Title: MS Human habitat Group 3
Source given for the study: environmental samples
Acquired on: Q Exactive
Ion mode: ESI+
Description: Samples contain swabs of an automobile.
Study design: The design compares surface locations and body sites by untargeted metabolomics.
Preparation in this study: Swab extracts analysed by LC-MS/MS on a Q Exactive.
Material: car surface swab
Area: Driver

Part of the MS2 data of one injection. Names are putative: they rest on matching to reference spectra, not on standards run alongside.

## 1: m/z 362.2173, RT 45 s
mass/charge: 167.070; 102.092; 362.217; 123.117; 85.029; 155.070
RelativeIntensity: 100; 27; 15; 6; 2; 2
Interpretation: Formula only (level 4): ion C17H32NO7+; adduct uncertain.
Peak assignments: m/z 362.217 C17H32NO7+ (precursor); m/z 167.070 C9H11O3+; m/z 123.117 C9H15+

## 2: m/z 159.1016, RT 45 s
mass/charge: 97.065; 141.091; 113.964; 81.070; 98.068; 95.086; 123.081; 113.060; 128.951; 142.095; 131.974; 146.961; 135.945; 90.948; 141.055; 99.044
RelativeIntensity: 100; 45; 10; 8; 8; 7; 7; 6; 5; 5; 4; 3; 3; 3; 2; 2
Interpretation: Likely formula C8H14O3 ([M+H]+, ion C8H15O3+).
Peak assignments: m/z 141.091 C8H13O2+ (loss of H2O); m/z 113.060 C6H9O2+ (loss of C2H6O); m/z 97.065 C6H9O+ (loss of C2H6O2); m/z 95.086 C7H11+ (loss of CH2O2 + H2O); m/z 81.070 C6H9+ (loss of C2H6O3)

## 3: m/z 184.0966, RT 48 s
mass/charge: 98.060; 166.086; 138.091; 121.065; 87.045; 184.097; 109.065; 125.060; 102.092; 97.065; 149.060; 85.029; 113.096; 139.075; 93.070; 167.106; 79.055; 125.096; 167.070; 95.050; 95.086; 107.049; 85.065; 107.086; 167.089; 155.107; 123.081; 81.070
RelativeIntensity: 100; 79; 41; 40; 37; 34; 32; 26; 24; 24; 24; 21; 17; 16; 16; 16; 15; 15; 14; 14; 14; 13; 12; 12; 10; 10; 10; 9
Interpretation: Ion formula C9H14NO3+; adduct and structure open.
Peak assignments: m/z 184.097 C9H14NO3+ (precursor); m/z 167.070 C9H11O3+ (loss of NH3); m/z 166.086 C9H12NO2+ (loss of H2O); m/z 149.060 C9H9O2+ (loss of H2O + NH3); m/z 139.075 C8H11O2+ (loss of CH3NO); m/z 138.091 C8H12NO+ (loss of CH2O2); m/z 125.060 C7H9O2+ (loss of C2H5NO); m/z 121.065 C8H9O+ (loss of CH5NO2); m/z 113.096 C7H13O+ (loss of C2HNO2); m/z 109.065 C7H9O+ (loss of C2H5NO2); m/z 107.086 C8H11+ (loss of CH3NO3); m/z 107.049 C7H7O+ (loss of C2H7NO2); m/z 102.092 C5H12NO+ (loss of C4H2O2); m/z 98.060 C5H8NO+ (loss of C4H6O2); m/z 97.065 C6H9O+ (loss of C3H5NO2); m/z 95.086 C7H11+ (loss of C2H3NO3); m/z 95.050 C6H7O+ (loss of C3H7NO2); m/z 93.070 C7H9+ (loss of C2H5NO3); m/z 87.045 C4H7O2+ (loss of C5H7NO); m/z 85.065 C5H9O+ (loss of C4H5NO2); m/z 85.029 C4H5O2+ (loss of C5H9NO); m/z 81.070 C6H9+; m/z 79.055 C6H7+

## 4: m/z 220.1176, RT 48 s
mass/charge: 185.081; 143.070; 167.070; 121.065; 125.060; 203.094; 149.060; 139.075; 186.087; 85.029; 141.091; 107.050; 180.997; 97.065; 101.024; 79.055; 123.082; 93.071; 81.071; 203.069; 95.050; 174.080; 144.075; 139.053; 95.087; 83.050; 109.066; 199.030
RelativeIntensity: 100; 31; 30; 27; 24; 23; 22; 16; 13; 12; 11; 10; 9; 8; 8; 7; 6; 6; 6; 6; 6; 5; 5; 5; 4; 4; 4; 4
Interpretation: Ion formula C9H18NO5+; adduct and structure open.
Peak assignments: m/z 185.081 C9H13O4+ (loss of H2O + NH3); m/z 167.070 C9H11O3+ (loss of 2 H2O + NH3); m/z 149.060 C9H9O2+ (loss of H9NO3); m/z 143.070 C7H11O3+ (loss of C2H7NO2); m/z 141.091 C8H13O2+ (loss of CH5NO3); m/z 139.075 C8H11O2+ (loss of CH7NO3); m/z 125.060 C7H9O2+ (loss of C2H9NO3); m/z 121.065 C8H9O+ (loss of CH9NO4); m/z 107.050 C7H7O+; m/z 101.024 C4H5O3+; m/z 97.065 C6H9O+; m/z 85.029 C4H5O2+; m/z 79.055 C6H7+

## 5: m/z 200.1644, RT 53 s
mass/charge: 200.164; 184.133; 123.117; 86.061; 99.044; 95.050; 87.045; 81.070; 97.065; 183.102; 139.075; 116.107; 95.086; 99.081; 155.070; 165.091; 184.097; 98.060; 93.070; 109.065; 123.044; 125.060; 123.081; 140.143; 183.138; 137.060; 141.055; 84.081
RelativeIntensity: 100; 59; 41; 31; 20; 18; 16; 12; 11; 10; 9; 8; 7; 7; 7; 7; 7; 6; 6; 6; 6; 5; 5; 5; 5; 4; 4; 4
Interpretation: Ion formula C11H22NO2+; adduct and structure open.
Peak assignments: m/z 200.164 C11H22NO2+ (precursor); m/z 184.133 C10H18NO2+ (loss of CH4); m/z 183.138 C11H19O2+ (loss of NH3); m/z 123.117 C9H15+ (loss of C2H7NO2); m/z 109.065 C7H9O+ (loss of C4H13NO); m/z 99.081 C6H11O+; m/z 99.044 C5H7O2+; m/z 97.065 C6H9O+; m/z 95.086 C7H11+; m/z 95.050 C6H7O+; m/z 93.070 C7H9+; m/z 87.045 C4H7O2+; m/z 81.070 C6H9+

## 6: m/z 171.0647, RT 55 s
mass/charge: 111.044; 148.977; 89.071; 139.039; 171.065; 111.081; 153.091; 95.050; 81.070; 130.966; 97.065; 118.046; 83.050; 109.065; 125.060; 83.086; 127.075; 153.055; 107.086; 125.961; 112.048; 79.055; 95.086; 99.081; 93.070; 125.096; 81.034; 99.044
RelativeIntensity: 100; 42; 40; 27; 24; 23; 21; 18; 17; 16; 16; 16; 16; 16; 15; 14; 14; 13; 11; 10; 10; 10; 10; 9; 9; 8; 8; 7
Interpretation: Likely formula C8H10O4 ([M+H]+, ion C8H11O4+).
Peak assignments: m/z 171.065 C8H11O4+ (precursor); m/z 153.055 C8H9O3+ (loss of H2O); m/z 139.039 C7H7O3+ (loss of CH4O); m/z 127.075 C7H11O2+ (loss of CO2); m/z 125.060 C7H9O2+ (loss of CH2O2); m/z 111.044 C6H7O2+ (loss of C2H4O2); m/z 109.065 C7H9O+ (loss of CH2O3); m/z 99.081 C6H11O+ (loss of C2O3); m/z 99.044 C5H7O2+ (loss of C3H4O2); m/z 97.065 C6H9O+ (loss of C2H2O3); m/z 95.050 C6H7O+ (loss of C2H4O3); m/z 93.070 C7H9+ (loss of CH2O4); m/z 83.086 C6H11+ (loss of C2O4); m/z 83.050 C5H7O+ (loss of C3H4O3); m/z 81.070 C6H9+ (loss of C2H2O4); m/z 81.034 C5H5O+ (loss of C3H6O3); m/z 79.055 C6H7+ (loss of C2H4O4)

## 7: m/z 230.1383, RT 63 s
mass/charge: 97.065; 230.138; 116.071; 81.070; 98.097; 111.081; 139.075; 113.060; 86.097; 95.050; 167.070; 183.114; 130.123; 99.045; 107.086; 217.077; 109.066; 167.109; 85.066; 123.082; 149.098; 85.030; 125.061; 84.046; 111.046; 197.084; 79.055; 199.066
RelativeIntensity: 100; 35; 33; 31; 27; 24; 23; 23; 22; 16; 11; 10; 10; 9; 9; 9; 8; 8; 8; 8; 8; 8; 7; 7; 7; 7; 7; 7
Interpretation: Ion formula C11H20NO4+; adduct and structure open.
Peak assignments: m/z 230.138 C11H20NO4+ (precursor); m/z 167.070 C9H11O3+ (loss of C2H9NO); m/z 139.075 C8H11O2+ (loss of C3H9NO2); m/z 130.123 C7H16NO+; m/z 116.071 C5H10NO2+; m/z 113.060 C6H9O2+; m/z 111.081 C7H11O+; m/z 107.086 C8H11+; m/z 99.045 C5H7O2+; m/z 98.097 C6H12N+; m/z 97.065 C6H9O+; m/z 95.050 C6H7O+; m/z 86.097 C5H12N+; m/z 81.070 C6H9+

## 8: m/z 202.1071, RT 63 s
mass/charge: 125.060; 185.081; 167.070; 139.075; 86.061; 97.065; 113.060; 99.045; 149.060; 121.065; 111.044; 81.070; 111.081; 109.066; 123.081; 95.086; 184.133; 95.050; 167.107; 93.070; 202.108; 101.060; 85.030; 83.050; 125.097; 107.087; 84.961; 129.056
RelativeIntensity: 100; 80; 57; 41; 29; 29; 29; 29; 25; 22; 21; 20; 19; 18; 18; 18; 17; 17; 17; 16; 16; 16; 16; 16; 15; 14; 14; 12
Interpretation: Ion formula C9H16NO4+; adduct and structure open.
Peak assignments: m/z 202.108 C9H16NO4+ (precursor); m/z 185.081 C9H13O4+ (loss of NH3); m/z 167.070 C9H11O3+ (loss of H2O + NH3); m/z 149.060 C9H9O2+ (loss of 2 H2O + NH3); m/z 139.075 C8H11O2+ (loss of CH5NO2); m/z 125.060 C7H9O2+ (loss of C2H7NO2); m/z 121.065 C8H9O+ (loss of CH7NO3); m/z 113.060 C6H9O2+ (loss of C3H7NO2); m/z 111.081 C7H11O+ (loss of C2H5NO3); m/z 111.044 C6H7O2+ (loss of C3H9NO2); m/z 101.060 C5H9O2+; m/z 99.045 C5H7O2+; m/z 97.065 C6H9O+; m/z 95.086 C7H11+; m/z 93.070 C7H9+; m/z 81.070 C6H9+

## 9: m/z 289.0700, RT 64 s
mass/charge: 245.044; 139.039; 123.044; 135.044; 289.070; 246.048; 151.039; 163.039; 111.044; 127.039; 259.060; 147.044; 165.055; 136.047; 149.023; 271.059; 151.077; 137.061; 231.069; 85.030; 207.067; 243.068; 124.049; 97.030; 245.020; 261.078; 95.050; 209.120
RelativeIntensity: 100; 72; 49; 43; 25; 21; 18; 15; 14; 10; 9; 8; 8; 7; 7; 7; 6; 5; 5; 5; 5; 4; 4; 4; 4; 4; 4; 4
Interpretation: C15H13O6+ fits the precursor and fragments; [M+H]+ of C15H12O6. Structure not assigned.
Peak assignments: m/z 289.070 C15H13O6+ (precursor); m/z 271.059 C15H11O5+ (loss of H2O); m/z 259.060 C14H11O5+ (loss of CH2O); m/z 245.044 C13H9O5+ (loss of C2H4O); m/z 165.055 C9H9O3+; m/z 163.039 C9H7O3+; m/z 151.039 C8H7O3+; m/z 149.023 C8H5O3+; m/z 147.044 C9H7O2+; m/z 139.039 C7H7O3+; m/z 135.044 C8H7O2+; m/z 127.039 C6H7O3+; m/z 123.044 C7H7O2+; m/z 111.044 C6H7O2+

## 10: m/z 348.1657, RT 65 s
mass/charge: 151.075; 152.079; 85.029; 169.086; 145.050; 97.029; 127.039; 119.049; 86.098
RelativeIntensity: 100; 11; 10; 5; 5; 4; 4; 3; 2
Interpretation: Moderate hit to Homovanillyl alcohol 4-O-glucoside, COc1cc(CCO)ccc1OC1OC(CO)C(O)C(O)C1O; C15H22O8 as [M+NH4]+. The formula is firmer than the structure. Class: Organic oxygen compounds / Organooxygen compounds.
Peak assignments: m/z 169.086 C9H13O3+; m/z 151.075 C9H11O2+; m/z 145.050 C6H9O4+; m/z 119.049 C8H7O+; m/z 85.029 C4H5O2+

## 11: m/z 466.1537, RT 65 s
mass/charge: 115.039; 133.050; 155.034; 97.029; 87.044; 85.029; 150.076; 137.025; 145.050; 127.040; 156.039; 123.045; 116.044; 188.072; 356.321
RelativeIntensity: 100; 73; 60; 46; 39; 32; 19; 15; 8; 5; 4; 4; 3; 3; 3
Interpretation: Likely formula C18H24O13 ([M+NH4]+, ion C18H28NO13+).
Possible structures for C18H24O13 [M+NH4]+ (probability): O=C(OC1OC(COC2OCC(O)(CO)C2O)C(O)C(O)C1O)c1ccc(O)c(O)c1 (13%); O=C(O)c1ccc(O)c(OC2OC(COC3OCC(O)(CO)C3O)C(O)C(O)C2O)c1 (in silico) (4%); O=C(O)c1ccc(OC2OC(COC3OCC(O)(CO)C3O)C(O)C(O)C2O)c(O)c1 (in silico) (4%); something else (79%)
Peak assignments: m/z 155.034 C7H7O4+; m/z 150.076 C5H12NO4+; m/z 145.050 C6H9O4+; m/z 133.050 C5H9O4+; m/z 115.039 C5H7O3+; m/z 97.029 C5H5O2+; m/z 87.044 C4H7O2+; m/z 85.029 C4H5O2+

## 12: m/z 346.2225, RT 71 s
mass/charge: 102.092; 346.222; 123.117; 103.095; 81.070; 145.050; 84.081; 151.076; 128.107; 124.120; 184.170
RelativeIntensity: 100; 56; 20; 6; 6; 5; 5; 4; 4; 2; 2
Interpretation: Ion formula C17H32NO6+; adduct and structure open.
Peak assignments: m/z 346.222 C17H32NO6+ (precursor); m/z 151.076 C9H11O2+; m/z 145.050 C6H9O4+; m/z 123.117 C9H15+; m/z 102.092 C5H12NO+; m/z 84.081 C5H10N+; m/z 81.070 C6H9+

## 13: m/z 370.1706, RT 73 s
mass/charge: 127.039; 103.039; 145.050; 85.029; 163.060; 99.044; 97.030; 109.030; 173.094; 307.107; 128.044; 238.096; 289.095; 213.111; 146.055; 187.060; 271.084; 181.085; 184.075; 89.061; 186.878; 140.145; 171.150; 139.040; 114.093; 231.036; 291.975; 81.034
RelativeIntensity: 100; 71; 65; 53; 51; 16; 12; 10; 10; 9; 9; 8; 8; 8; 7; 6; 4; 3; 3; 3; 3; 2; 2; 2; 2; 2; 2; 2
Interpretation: Likely formula C14H24O10 ([M+NH4]+, ion C14H28NO10+). Likely class: Saccharolipids.
Possible structures for C14H24O10 [M+NH4]+ (probability): CCOC1OC(COC(=O)CC(C)(O)CC(=O)O)C(O)C(O)C1O (23%); CCOC1OC(CO)C(OC(=O)CC(C)(O)CC(=O)O)C(O)C1O (7%); something else (70%)
Peak assignments: m/z 213.111 C11H17O4+; m/z 187.060 C8H11O5+; m/z 163.060 C6H11O5+; m/z 145.050 C6H9O4+; m/z 127.039 C6H7O3+; m/z 103.039 C4H7O3+; m/z 99.044 C5H7O2+; m/z 85.029 C4H5O2+

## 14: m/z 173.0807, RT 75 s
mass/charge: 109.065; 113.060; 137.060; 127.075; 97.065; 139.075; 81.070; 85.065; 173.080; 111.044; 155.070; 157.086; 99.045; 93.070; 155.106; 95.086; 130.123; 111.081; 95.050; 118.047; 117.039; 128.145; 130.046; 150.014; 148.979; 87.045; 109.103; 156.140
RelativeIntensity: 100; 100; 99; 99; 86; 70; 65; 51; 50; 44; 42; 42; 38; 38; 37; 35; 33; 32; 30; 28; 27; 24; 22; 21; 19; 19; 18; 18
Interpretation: Ion formula C8H13O4+; adduct and structure open.
Peak assignments: m/z 173.080 C8H13O4+ (precursor); m/z 155.070 C8H11O3+ (loss of H2O); m/z 137.060 C8H9O2+ (loss of 2 H2O); m/z 127.075 C7H11O2+ (loss of CH2O2); m/z 113.060 C6H9O2+ (loss of C2H4O2); m/z 111.081 C7H11O+ (loss of CH2O3); m/z 111.044 C6H7O2+ (loss of C2H6O2); m/z 109.065 C7H9O+ (loss of CH2O2 + H2O); m/z 99.045 C5H7O2+ (loss of C3H6O2); m/z 97.065 C6H9O+ (loss of C2H4O3); m/z 95.086 C7H11+ (loss of CH2O4); m/z 95.050 C6H7O+ (loss of C2H6O3); m/z 93.070 C7H9+ (loss of CH4O4); m/z 85.065 C5H9O+ (loss of C3H4O3); m/z 81.070 C6H9+ (loss of C2H4O4)

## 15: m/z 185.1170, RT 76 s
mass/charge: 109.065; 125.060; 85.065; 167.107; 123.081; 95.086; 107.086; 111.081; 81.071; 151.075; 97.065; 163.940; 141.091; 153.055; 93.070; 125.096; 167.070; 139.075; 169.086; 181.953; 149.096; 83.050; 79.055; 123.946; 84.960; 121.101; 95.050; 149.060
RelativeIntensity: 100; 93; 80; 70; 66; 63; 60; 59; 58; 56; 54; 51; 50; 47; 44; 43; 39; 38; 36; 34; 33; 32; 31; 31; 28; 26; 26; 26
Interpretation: Ion formula C10H17O3+; adduct and structure open.
Peak assignments: m/z 169.086 C9H13O3+ (loss of CH4); m/z 167.107 C10H15O2+ (loss of H2O); m/z 151.075 C9H11O2+ (loss of CH6O); m/z 141.091 C8H13O2+ (loss of C2H4O); m/z 139.075 C8H11O2+ (loss of C2H6O); m/z 125.060 C7H9O2+ (loss of C3H8O); m/z 111.081 C7H11O+ (loss of C3H6O2); m/z 109.065 C7H9O+ (loss of C3H8O2); m/z 107.086 C8H11+ (loss of C2H6O3); m/z 97.065 C6H9O+ (loss of C4H8O2); m/z 95.086 C7H11+ (loss of C3H6O3); m/z 95.050 C6H7O+ (loss of C4H10O2); m/z 93.070 C7H9+ (loss of C3H8O3); m/z 85.065 C5H9O+; m/z 83.050 C5H7O+; m/z 81.071 C6H9+; m/z 79.055 C6H7+

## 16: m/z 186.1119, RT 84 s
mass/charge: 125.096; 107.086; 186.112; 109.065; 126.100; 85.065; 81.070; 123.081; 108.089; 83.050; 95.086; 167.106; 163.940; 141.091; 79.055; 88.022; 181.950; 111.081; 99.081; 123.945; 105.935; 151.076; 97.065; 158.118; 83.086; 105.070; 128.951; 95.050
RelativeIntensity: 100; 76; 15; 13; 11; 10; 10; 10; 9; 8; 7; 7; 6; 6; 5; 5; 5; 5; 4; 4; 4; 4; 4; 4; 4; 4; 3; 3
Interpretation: Ion formula C9H16NO3+; adduct and structure open.
Peak assignments: m/z 186.112 C9H16NO3+ (precursor); m/z 141.091 C8H13O2+ (loss of CH3NO); m/z 111.081 C7H11O+ (loss of C2H5NO2); m/z 109.065 C7H9O+ (loss of C2H7NO2); m/z 107.086 C8H11+ (loss of CH5NO3); m/z 99.081 C6H11O+ (loss of C3H5NO2); m/z 95.086 C7H11+ (loss of C2H5NO3); m/z 85.065 C5H9O+; m/z 83.050 C5H7O+; m/z 81.070 C6H9+; m/z 79.055 C6H7+

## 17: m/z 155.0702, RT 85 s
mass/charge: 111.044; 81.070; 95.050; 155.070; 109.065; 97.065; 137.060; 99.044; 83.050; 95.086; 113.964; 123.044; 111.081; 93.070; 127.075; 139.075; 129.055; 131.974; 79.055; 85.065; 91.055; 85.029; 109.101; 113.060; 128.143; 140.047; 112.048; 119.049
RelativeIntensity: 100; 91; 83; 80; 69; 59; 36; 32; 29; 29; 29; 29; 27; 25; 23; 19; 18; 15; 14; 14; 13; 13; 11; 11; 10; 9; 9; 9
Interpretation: Ion formula C8H11O3+; adduct and structure open.
Peak assignments: m/z 155.070 C8H11O3+ (precursor); m/z 137.060 C8H9O2+ (loss of H2O); m/z 129.055 C6H9O3+ (loss of C2H2); m/z 127.075 C7H11O2+ (loss of CO); m/z 123.044 C7H7O2+ (loss of CH4O); m/z 119.049 C8H7O+ (loss of 2 H2O); m/z 113.060 C6H9O2+ (loss of C2H2O); m/z 111.081 C7H11O+ (loss of CO2); m/z 111.044 C6H7O2+ (loss of C2H4O); m/z 109.065 C7H9O+ (loss of CH2O2); m/z 99.044 C5H7O2+ (loss of C3H4O); m/z 97.065 C6H9O+ (loss of C2H2O2); m/z 95.050 C6H7O+ (loss of C2H4O2); m/z 93.070 C7H9+ (loss of CH2O3); m/z 91.055 C7H7+ (loss of CH2O2 + H2O); m/z 85.065 C5H9O+ (loss of C3H2O2); m/z 85.029 C4H5O2+ (loss of C4H6O); m/z 83.050 C5H7O+ (loss of C3H4O2); m/z 81.070 C6H9+ (loss of C2H2O3); m/z 79.055 C6H7+ (loss of C2H4O3)

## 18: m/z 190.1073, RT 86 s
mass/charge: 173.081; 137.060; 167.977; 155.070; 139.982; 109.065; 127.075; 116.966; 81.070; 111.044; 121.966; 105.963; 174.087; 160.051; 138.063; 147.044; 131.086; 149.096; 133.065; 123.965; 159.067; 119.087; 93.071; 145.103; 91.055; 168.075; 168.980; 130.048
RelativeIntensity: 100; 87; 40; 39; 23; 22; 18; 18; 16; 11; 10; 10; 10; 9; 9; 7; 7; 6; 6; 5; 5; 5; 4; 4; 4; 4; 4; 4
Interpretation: Likely formula C8H12O4 ([M+NH4]+, ion C8H16NO4+).
Peak assignments: m/z 173.081 C8H13O4+ (loss of NH3); m/z 155.070 C8H11O3+ (loss of H2O + NH3); m/z 137.060 C8H9O2+ (loss of 2 H2O + NH3); m/z 127.075 C7H11O2+ (loss of CH5NO2); m/z 111.044 C6H7O2+ (loss of C2H9NO2); m/z 109.065 C7H9O+ (loss of CH7NO3); m/z 81.070 C6H9+

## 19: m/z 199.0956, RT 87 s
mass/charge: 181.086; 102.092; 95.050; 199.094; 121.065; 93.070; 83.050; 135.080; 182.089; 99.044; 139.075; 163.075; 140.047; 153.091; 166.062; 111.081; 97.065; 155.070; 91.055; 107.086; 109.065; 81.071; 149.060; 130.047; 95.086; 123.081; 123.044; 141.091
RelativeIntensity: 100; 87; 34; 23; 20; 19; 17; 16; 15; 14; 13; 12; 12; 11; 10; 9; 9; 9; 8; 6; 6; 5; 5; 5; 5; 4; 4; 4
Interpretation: Ion formula C10H15O4+; adduct and structure open.
Peak assignments: m/z 199.094 C10H15O4+ (precursor); m/z 181.086 C10H13O3+ (loss of H2O); m/z 163.075 C10H11O2+ (loss of 2 H2O); m/z 155.070 C8H11O3+ (loss of C2H4O); m/z 153.091 C9H13O2+ (loss of CH2O2); m/z 149.060 C9H9O2+ (loss of CH6O2); m/z 140.047 C7H8O3+•; m/z 139.075 C8H11O2+ (loss of C2H4O2); m/z 123.044 C7H7O2+ (loss of C3H8O2); m/z 121.065 C8H9O+ (loss of C2H6O3); m/z 111.081 C7H11O+ (loss of C3H4O3); m/z 109.065 C7H9O+ (loss of C3H6O3); m/z 107.086 C8H11+ (loss of C2H4O4); m/z 99.044 C5H7O2+; m/z 97.065 C6H9O+; m/z 95.086 C7H11+; m/z 95.050 C6H7O+; m/z 93.070 C7H9+; m/z 91.055 C7H7+; m/z 83.050 C5H7O+; m/z 81.071 C6H9+

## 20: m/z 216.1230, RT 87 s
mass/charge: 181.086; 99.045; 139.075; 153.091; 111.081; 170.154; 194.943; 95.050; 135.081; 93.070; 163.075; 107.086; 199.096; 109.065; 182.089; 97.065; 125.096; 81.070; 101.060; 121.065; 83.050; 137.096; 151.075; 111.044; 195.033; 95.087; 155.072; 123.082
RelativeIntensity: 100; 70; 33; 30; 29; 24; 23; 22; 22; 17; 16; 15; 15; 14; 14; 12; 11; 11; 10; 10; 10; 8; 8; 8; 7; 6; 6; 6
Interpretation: Ion formula C10H18NO4+; adduct and structure open.
Peak assignments: m/z 199.096 C10H15O4+ (loss of NH3); m/z 181.086 C10H13O3+ (loss of H2O + NH3); m/z 163.075 C10H11O2+ (loss of 2 H2O + NH3); m/z 153.091 C9H13O2+ (loss of CH5NO2); m/z 151.075 C9H11O2+ (loss of CH7NO2); m/z 139.075 C8H11O2+ (loss of C2H7NO2); m/z 137.096 C9H13O+ (loss of CH5NO3); m/z 121.065 C8H9O+ (loss of C2H9NO3); m/z 111.081 C7H11O+; m/z 111.044 C6H7O2+; m/z 109.065 C7H9O+; m/z 107.086 C8H11+; m/z 101.060 C5H9O2+; m/z 99.045 C5H7O2+; m/z 97.065 C6H9O+; m/z 95.050 C6H7O+; m/z 93.070 C7H9+; m/z 83.050 C5H7O+; m/z 81.070 C6H9+
